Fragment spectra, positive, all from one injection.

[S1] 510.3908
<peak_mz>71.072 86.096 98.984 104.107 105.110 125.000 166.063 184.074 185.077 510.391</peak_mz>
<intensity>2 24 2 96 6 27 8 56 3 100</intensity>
<label>"" "C5H12N+" "H4O4P+" "C5H14NO+" "" "C2H6O4P+" "C5H13NO3P+" "C5H15NO4P+" "" "C26H57NO6P+ (precursor)"</label>
Annotation: [M+H]+ of LPC O-18:0, C26H56NO6P; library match, given at the level the spectrum supports. Compound class: ether lysophosphatidylcholine. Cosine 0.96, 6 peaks. Retention 14.3 min.

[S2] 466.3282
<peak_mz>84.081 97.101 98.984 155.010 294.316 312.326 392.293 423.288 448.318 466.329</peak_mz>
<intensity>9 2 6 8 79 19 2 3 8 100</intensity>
<label>"C5H10N+" "" "H4O4P+" "C3H8O5P+" "C20H40N+" "C20H42NO+" "" "" "C23H47NO5P+" "C23H49NO6P+ (precursor)"</label>
Annotation: Ion formula C23H49NO6P+; adduct and structure open. Class: Glycerophospholipids. Confidence 1.00. Retention 14.3 min.

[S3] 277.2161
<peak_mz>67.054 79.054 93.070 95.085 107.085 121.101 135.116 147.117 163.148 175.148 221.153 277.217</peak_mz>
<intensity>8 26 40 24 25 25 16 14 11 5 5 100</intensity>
<label>"C5H7+" "C6H7+" "C7H9+" "C7H11+" "C8H11+" "C9H13+" "C10H15+" "C11H15+" "C12H19+" "C13H19+" "C14H21O2+" "C18H29O2+ (precursor)"</label>
Annotation: Ion formula C18H29O2+; adduct and structure open. Class: Fatty Acyls. Confidence 1.00. Retention 14.4 min.

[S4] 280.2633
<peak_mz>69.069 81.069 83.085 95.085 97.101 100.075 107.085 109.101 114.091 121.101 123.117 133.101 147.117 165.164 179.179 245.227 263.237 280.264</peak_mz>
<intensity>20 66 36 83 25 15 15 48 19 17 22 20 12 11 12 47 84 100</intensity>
<label>"C5H9+" "C6H9+" "C6H11+" "C7H11+" "C7H13+" "C5H10NO+" "C8H11+" "C8H13+" "C6H12NO+" "C9H13+" "C9H15+" "C10H13+" "C11H15+" "C12H21+" "C13H23+" "C18H29+" "C18H31O+" "C18H34NO+ (precursor)"</label>
Annotation: Ion formula C18H34NO+; adduct and structure open. Confidence 0.99. Retention 14.7 min.

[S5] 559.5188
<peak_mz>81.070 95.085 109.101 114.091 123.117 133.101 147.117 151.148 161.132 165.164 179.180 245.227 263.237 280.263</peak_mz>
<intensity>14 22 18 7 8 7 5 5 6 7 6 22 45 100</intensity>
<label>"C6H9+" "C7H11+" "C8H13+" "C6H12NO+" "C9H15+" "C10H13+" "C11H15+" "C11H19+" "C12H17+" "C12H21+" "C13H23+" "C18H29+" "C18H31O+" "C18H34NO+"</label>
Annotation: Ion formula C36H67N2O2+; adduct and structure open. Class: Fatty Acyls. Confidence 0.99. Retention 14.8 min.

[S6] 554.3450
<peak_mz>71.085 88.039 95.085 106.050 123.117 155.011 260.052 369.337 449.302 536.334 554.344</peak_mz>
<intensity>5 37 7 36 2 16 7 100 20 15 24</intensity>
<label>"C5H11+" "C3H6NO2+" "C7H11+" "C3H8NO3+" "" "C3H8O5P+" "C6H15NO8P+" "C23H45O3+" "C23H46O6P+" "C26H51NO8P+" "C26H53NO9P+ (precursor)"</label>
Annotation: Lipid LPS 20:0 (C26H52NO9P, [M+H]+); chains and positions are not fixed. Confidence 0.90. Retention 14.9 min.

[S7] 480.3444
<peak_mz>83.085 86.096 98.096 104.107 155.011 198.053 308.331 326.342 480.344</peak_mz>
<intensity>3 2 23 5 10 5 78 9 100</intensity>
<label>"" "" "C6H12N+" "C5H14NO+" "C3H8O5P+" "C5H13NO5P+" "C21H42N+" "C21H44NO+" "C24H51NO6P+ (precursor)"</label>
Annotation: Lipid LPE O-19:1 (C24H50NO6P, [M+H]+); chains and positions are not fixed. Confidence 0.90. Retention 14.9 min.

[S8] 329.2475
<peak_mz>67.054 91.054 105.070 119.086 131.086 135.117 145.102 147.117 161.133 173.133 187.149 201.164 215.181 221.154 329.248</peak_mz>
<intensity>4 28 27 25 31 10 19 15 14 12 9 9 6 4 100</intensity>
<label>"C5H7+" "C7H7+" "C8H9+" "C9H11+" "C10H11+" "C10H15+" "C11H13+" "C11H15+" "C12H17+" "" "" "C15H21+" "" "C14H21O2+" "C22H33O2+ (precursor)"</label>
Annotation: Ion formula C22H33O2+; adduct and structure open. Confidence 1.00. Retention 15.8 min.

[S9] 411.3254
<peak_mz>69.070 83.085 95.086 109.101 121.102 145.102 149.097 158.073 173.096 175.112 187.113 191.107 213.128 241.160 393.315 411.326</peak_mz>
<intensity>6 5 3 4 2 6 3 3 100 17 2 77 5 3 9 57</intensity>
<label>"C5H9+" "C6H11+" "" "" "" "C11H13+" "" "" "C12H13O+" "C12H15O+" "" "C12H15O2+" "C15H17O+" "" "C28H41O+" "C28H43O2+ (precursor)"</label>
Annotation: Ion formula C28H43O2+; adduct and structure open. Class: Steroids and steroid derivatives. Confidence 1.00. Retention 16.9 min.

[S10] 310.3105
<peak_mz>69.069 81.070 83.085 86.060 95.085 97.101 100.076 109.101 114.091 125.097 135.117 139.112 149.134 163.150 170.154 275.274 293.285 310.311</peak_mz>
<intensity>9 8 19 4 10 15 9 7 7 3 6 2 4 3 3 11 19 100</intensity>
<label>"C5H9+" "C6H9+" "C6H11+" "C4H8NO+" "C7H11+" "C7H13+" "C5H10NO+" "C8H13+" "C6H12NO+" "C8H13O+" "C10H15+" "C9H15O+" "" "" "C10H20NO+" "C20H35+" "C20H37O+" "C20H40NO+ (precursor)"</label>
Annotation: Ion formula C20H40NO+; adduct and structure open. Confidence 1.00. Retention 17.4 min.

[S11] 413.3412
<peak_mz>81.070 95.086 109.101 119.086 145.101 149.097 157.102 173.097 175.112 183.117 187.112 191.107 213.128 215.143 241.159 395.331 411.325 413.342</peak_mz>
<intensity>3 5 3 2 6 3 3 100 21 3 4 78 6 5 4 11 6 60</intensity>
<label>"" "C7H11+" "" "" "C11H13+" "" "" "C12H13O+" "C12H15O+" "" "C13H15O+" "C12H15O2+" "C15H17O+" "C15H19O+" "" "C28H43O+" "" "C28H45O2+ (precursor)"</label>
Annotation: Ion C28H45O2+, likely [M+H]+ of C28H44O2; structure open. Class: Steroids and steroid derivatives. Confidence 0.97. Retention 17.5 min.
Chance of each structure for C28H44O2 [M+H]+: CC(C)C(C)CCC(C)C1CCC2C3=C(CCC21C)C1(C)CCC(O)CC1=CC3=O (in silico) 20% | other 80%

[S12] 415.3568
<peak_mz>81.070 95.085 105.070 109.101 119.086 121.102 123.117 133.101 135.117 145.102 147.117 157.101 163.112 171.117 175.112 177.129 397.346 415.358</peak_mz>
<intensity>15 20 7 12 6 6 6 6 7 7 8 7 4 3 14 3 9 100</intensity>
<label>"C6H9+" "C7H11+" "C8H9+" "C8H13+" "C9H11+" "" "C9H15+" "C10H13+" "C10H15+" "" "C11H15+" "C12H13+" "C11H15O+" "C13H15+" "C12H15O+" "" "C28H45O+" "C28H47O2+ (precursor)"</label>
Annotation: Ion formula C28H47O2+; adduct and structure open. Class: Steroids and steroid derivatives. Confidence 1.00. Retention 18.6 min.

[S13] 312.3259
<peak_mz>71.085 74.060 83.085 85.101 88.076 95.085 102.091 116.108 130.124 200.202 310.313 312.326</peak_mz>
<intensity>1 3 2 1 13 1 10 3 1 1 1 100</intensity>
<label>"C5H11+" "C3H8NO+" "C6H11+" "C6H13+" "C4H10NO+" "C7H11+" "C5H12NO+" "C6H14NO+" "" "" "" "C20H42NO+ (precursor)"</label>
Annotation: Ion formula C20H42NO+; adduct and structure open. Class: Fatty Acyls. Confidence 1.00. Retention 18.8 min.

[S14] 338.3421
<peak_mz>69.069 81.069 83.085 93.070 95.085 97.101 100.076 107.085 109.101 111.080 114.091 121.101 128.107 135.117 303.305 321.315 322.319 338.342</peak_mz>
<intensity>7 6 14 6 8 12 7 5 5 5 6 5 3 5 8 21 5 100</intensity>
<label>"C5H9+" "C6H9+" "C6H11+" "C7H9+" "C7H11+" "C7H13+" "C5H10NO+" "C8H11+" "C8H13+" "C7H11O+" "C6H12NO+" "C9H13+" "C7H14NO+" "C10H15+" "C22H39+" "C22H41O+" "" "C22H44NO+ (precursor)"</label>
Annotation: Ion formula C22H44NO+; adduct and structure open. Class: Fatty Acyls. Possibly formed in the source. Confidence 1.00. Retention 18.9 min.

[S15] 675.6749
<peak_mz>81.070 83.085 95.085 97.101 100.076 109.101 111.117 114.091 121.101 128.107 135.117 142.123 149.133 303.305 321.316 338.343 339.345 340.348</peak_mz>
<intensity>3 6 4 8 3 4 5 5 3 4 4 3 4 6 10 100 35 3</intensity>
<label>"" "C6H11+" "C7H11+" "C7H13+" "" "" "C8H15+" "C6H12NO+" "" "" "C10H15+" "" "" "C22H39+" "C22H41O+" "C22H44NO+" "" ""</label>
Annotation: Ion formula C44H87N2O2+; adduct and structure open. Class: Fatty Acyls. Confidence 0.99. Retention 18.9 min.

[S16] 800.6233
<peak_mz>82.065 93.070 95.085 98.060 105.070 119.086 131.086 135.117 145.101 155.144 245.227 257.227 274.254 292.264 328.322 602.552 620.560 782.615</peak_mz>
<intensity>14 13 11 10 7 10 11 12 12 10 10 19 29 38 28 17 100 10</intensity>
<label>"C5H8N+" "C7H9+" "C7H11+" "C5H8NO+" "C8H9+" "C9H11+" "" "C10H15+" "C11H13+" "" "C18H29+" "C19H29+" "C19H32N+" "C19H34NO+" "C20H42NO2+" "C39H72NO3+" "C39H74NO4+" "C45H84NO9+"</label>
Annotation: Ion C45H86NO10+, likely [M+H]+ of C45H85NO10; structure open. Confidence 0.91. Retention 19.8 min.

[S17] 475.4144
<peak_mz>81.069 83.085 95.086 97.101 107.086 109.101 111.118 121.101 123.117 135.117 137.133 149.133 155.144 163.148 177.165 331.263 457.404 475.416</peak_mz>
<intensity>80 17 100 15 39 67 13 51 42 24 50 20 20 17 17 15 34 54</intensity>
<label>"C6H9+" "C6H11+" "C7H11+" "C7H13+" "C8H11+" "C8H13+" "" "C9H13+" "C9H15+" "C10H15+" "C10H17+" "C11H17+" "C10H19O+" "C12H19+" "" "C22H35O2+" "C31H53O2+" "C31H55O3+ (precursor)"</label>
Annotation: Ion formula C31H55O3+; adduct and structure open. Confidence 0.98. Retention 20.0 min.

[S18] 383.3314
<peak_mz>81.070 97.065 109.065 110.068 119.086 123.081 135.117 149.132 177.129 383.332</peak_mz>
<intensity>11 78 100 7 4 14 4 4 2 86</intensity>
<label>"C6H9+" "C6H9O+" "C7H9O+" "" "" "C8H11O+" "C10H15+" "" "" "C27H43O+ (precursor)"</label>
Annotation: Ion formula C27H43O+; adduct and structure open. Class: Steroids and steroid derivatives. Confidence 1.00. Retention 20.0 min.
Chance of each structure for C27H42O [M+H]+: CC(C)=CCCC(C)C1CCC2C3CC=C4CC(=O)CCC4(C)C3CCC12C 30% | CCC(C)C=CC(C)C1CCC2C3CCC4=CC(=O)CCC4(C)C3CCC12C 6% | other 64%

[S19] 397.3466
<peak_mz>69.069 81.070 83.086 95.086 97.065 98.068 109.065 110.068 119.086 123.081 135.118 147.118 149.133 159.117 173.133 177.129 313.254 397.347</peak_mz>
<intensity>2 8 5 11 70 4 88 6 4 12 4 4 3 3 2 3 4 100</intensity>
<label>"" "C6H9+" "C6H11+" "C7H11+" "C6H9O+" "" "C7H9O+" "" "C9H11+" "C8H11O+" "C10H15+" "C11H15+" "" "" "" "" "C22H33O+" "C28H45O+ (precursor)"</label>
Annotation: Ion C28H45O+, likely [M+H]+ of C28H44O; structure open. Class: Steroids and steroid derivatives. Confidence 0.96. Retention 20.4 min.
Chance of each structure for C28H44O [M+H]+: Ergosta-4,24(28)-dien-3-one, C=C(CCC(C)C1CCC2C3CCC4=CC(=O)CCC4(C)C3CCC12C)C(C)C 30% | CCC(C=CCC1CCC2C3CCC4=CC(=O)CCC4(C)C3CCC12C)C(C)C 4% | other 66%

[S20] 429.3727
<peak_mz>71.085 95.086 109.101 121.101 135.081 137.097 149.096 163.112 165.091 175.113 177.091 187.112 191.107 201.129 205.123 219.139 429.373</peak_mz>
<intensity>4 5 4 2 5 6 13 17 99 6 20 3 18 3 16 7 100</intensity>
<label>"C5H11+" "C7H11+" "C8H13+" "" "C9H11O+" "C9H13O+" "C10H13O+" "C11H15O+" "C10H13O2+" "" "C11H13O2+" "" "C12H15O2+" "" "C13H17O2+" "C14H19O2+" "C29H49O2+ (precursor)"</label>
Annotation: Ion formula C29H49O2+; adduct and structure open. Class: Prenol lipids. Confidence 0.99. Retention 20.5 min.

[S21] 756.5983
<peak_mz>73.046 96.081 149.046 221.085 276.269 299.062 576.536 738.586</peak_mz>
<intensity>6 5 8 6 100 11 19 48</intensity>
<label>"" "C6H10N+" "" "" "C19H34N+" "" "C37H70NO3+" "C43H80NO8+"</label>
Annotation: Ion C43H82NO9+, likely [M+H]+ of C43H81NO9; structure open. Class: Sphingolipids. Confidence 0.98. Retention 20.8 min.

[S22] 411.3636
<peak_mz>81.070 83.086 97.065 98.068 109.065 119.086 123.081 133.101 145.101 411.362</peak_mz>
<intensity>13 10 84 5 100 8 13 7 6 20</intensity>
<label>"C6H9+" "C6H11+" "C6H9O+" "" "C7H9O+" "C9H11+" "C8H11O+" "C10H13+" "C11H13+" "C29H47O+ (precursor)"</label>
Annotation: Ion C29H47O+, likely [M+H]+ of C29H46O; structure open. Class: Steroids and steroid derivatives. Confidence 0.94. Retention 21.0 min.
Chance of each structure for C29H46O [M+H]+: Stigmasta-4,22-dien-3-one, CCC(C=CC(C)C1CCC2C3CCC4=CC(=O)CCC4(C)C3CCC12C)C(C)C 21% | C=C(CCC(C)C1CCC2C3CCC4=CC(=O)CCC4(C)C3CCC12C)C(C)CC 3% | other 76%

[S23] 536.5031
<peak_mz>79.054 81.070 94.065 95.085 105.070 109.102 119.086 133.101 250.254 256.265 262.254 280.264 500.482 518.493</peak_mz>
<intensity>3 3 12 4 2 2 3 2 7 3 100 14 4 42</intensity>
<label>"" "" "C6H8N+" "C7H11+" "" "" "" "" "C17H32N+" "" "C18H32N+" "C18H34NO+" "C34H62NO+" "C34H64NO2+"</label>
Annotation: Ion C34H66NO3+, likely [M+H]+ of C34H65NO3; structure open. Confidence 0.96. Retention 21.4 min.

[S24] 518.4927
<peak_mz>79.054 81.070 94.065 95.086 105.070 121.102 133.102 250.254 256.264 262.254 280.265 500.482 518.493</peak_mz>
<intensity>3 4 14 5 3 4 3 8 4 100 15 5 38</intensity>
<label>"" "C6H9+" "C6H8N+" "C7H11+" "" "" "" "" "" "C18H32N+" "" "C34H62NO+" "C34H64NO2+ (precursor)"</label>
Annotation: Ion formula C34H64NO2+; adduct and structure open. Confidence 1.00. Retention 21.5 min.

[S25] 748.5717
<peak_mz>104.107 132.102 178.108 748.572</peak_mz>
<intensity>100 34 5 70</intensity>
<label>"C5H14NO+" "C6H14NO2+" "C7H16NO4+" "C44H78NO8+ (precursor)"</label>
Annotation: Best ion formula, uncertain: C44H78NO8+. Retention 21.8 min.

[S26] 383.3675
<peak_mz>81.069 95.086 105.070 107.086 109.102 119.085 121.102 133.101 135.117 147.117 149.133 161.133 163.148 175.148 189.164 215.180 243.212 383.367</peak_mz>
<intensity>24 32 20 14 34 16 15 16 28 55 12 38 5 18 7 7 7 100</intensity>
<label>"C6H9+" "C7H11+" "C8H9+" "C8H11+" "C8H13+" "C9H11+" "C9H13+" "C10H13+" "C10H15+" "C11H15+" "C11H17+" "C12H17+" "C12H19+" "C13H19+" "C14H21+" "" "C18H27+" "C28H47+ (precursor)"</label>
Annotation: Ion formula C28H47+; adduct and structure open. Class: Steroids and steroid derivatives. Confidence 1.00. Retention 22.0 min.

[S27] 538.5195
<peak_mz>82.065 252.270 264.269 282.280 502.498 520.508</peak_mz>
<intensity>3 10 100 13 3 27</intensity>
<label>"" "C17H34N+" "C18H34N+" "C18H36NO+" "" "C34H66NO2+"</label>
Annotation: Level 3: Cer 18:1;O2/16:0 | C34H67NO3 | [M+H]+. Retention 22.3 min.

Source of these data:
Organism or sample type: Montastraea cavernosa
MS platform: impact II
Preparation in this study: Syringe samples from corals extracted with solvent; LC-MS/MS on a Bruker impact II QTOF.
Treatment: control bag
Material: coral syringe sample
Dataset: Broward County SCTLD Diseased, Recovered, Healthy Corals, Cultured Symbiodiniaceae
